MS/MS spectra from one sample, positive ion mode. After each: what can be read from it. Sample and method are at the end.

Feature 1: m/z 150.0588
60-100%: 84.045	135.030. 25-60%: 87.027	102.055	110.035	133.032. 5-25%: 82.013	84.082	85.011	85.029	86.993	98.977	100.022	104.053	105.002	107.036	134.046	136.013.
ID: Composition C5H12NO2S+; not identified further. (p = 1.00). It comes off at 0.7 min.
Fragment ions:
  m/z 84.045 C4H6NO+ (loss of CH6OS)
  m/z 84.082 C5H10N+ (loss of H2O2S)
  m/z 85.011 C4H5S+ (loss of CH7NO2)
  m/z 85.029 C4H5O2+ (loss of CH7NS)
  m/z 87.027 C4H7S+ (loss of CH5NO2)
  m/z 100.022 C4H6NS+ (loss of CH6O2)
  m/z 102.055 C4H8NO2+ (loss of CH4S)
  m/z 104.053 C4H10NS+ (loss of CH2O2)
  m/z 105.002 C3H5O2S+ (loss of C2H7N)
  m/z 133.032 C5H9O2S+ (loss of NH3)

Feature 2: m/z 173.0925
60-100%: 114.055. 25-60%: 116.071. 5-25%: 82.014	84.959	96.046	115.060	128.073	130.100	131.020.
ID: Likely formula C7H12N2O3 ([M+H]+, ion C7H13N2O3+). (p = 0.95). It comes off at 0.8 min.
Fragment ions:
  m/z 114.055 C5H8NO2+ (loss of C2H5NO)
  m/z 116.071 C5H10NO2+ (loss of C2H3NO)

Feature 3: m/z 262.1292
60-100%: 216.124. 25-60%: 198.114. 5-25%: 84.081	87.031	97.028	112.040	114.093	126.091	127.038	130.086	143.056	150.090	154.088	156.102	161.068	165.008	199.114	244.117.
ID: Composition C11H20NO6+; not identified further. (p = 0.99). It comes off at 0.8 min.
Fragment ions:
  m/z 84.081 C5H10N+
  m/z 97.028 C5H5O2+
  m/z 112.040 C5H6NO2+
  m/z 114.093 C6H12NO+
  m/z 126.091 C7H12NO+
  m/z 130.086 C6H12NO2+
  m/z 156.102 C8H14NO2+
  m/z 198.114 C10H16NO3+ (loss of CH2O2 + H2O)
  m/z 216.124 C10H18NO4+ (loss of CH2O2)
Chance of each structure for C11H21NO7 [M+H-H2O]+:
  CC(C)C(NCC(=O)C(O)C(O)C(O)CO)C(=O)O: 0.14
  N-(1-deoxy-fructopyranos-1-yl)-valine betaine, CC(C)C(NCC1(O)OCC(O)C(O)C1O)C(=O)O: 0.08
  N-(1-Deoxy-1-fructosyl)valine, CC(C)C(NCC1(O)OC(CO)C(O)C1O)C(=O)O: 0.07
  something else: 0.71

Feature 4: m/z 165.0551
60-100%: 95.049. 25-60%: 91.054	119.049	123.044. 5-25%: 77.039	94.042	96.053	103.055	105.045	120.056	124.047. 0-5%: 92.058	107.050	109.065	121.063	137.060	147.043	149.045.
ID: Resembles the [M+H-H2O]+ spectrum of Tropic acid (O=C(O)C(CO)c1ccccc1, m/z 149.0597); the precursor differs by +O. That gives C9H9O3+. The formula is firmer than the structure. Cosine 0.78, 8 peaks. It comes off at 0.9 min.
Fragment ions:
  m/z 77.039 C6H5+ (loss of C3H4O3)
  m/z 91.054 C7H7+ (loss of C2H2O3)
  m/z 95.049 C6H7O+ (loss of C3H2O2)
  m/z 103.055 C8H7+ (loss of CH2O3)
  m/z 109.065 C7H9O+ (loss of C2O2)
  m/z 119.049 C8H7O+ (loss of CH2O2)
  m/z 123.044 C7H7O2+ (loss of C2H2O)
  m/z 137.060 C8H9O2+ (loss of CO)

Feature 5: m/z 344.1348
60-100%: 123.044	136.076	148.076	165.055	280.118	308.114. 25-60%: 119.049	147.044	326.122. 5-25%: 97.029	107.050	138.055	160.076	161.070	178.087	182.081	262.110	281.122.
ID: Composition C15H22NO8+; not identified further. Likely class: Carboxylic acids and derivatives. (p = 1.00). It comes off at 0.9 min.
Fragment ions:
  m/z 97.029 C5H5O2+
  m/z 107.050 C7H7O+
  m/z 119.049 C8H7O+
  m/z 123.044 C7H7O2+
  m/z 136.076 C8H10NO+
  m/z 138.055 C7H8NO2+
  m/z 147.044 C9H7O2+
  m/z 148.076 C9H10NO+
  m/z 160.076 C10H10NO+
  m/z 165.055 C9H9O3+
  m/z 178.087 C10H12NO2+
  m/z 182.081 C9H12NO3+
  m/z 280.118 C14H18NO5+ (loss of CH2O2 + H2O)
  m/z 308.114 C15H18NO6+ (loss of 2 H2O)

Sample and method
Source: Kyphosus
MS platform: maXis
Preparation in this study: Digesta homogenized in 50% MeOH/H2O (1:20 w/v), extracted at 4 C, dried, reconstituted with sulfadimethoxine internal standard. Kinetex polar C18 column, water/acetonitrile with 0.1% formic acid, Bruker maXis HD qToF, ESI positive, DDA.
Study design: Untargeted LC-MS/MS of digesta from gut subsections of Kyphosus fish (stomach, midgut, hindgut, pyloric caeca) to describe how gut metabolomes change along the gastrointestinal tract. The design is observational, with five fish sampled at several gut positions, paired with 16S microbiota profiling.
Method: polar C18, ESI positive, DDA, maXis HD
Gut section: midgut
Material: gut digesta
Extract: 50% MeOH/H2O
Dataset: Fishgut Samples from Kona June 2019
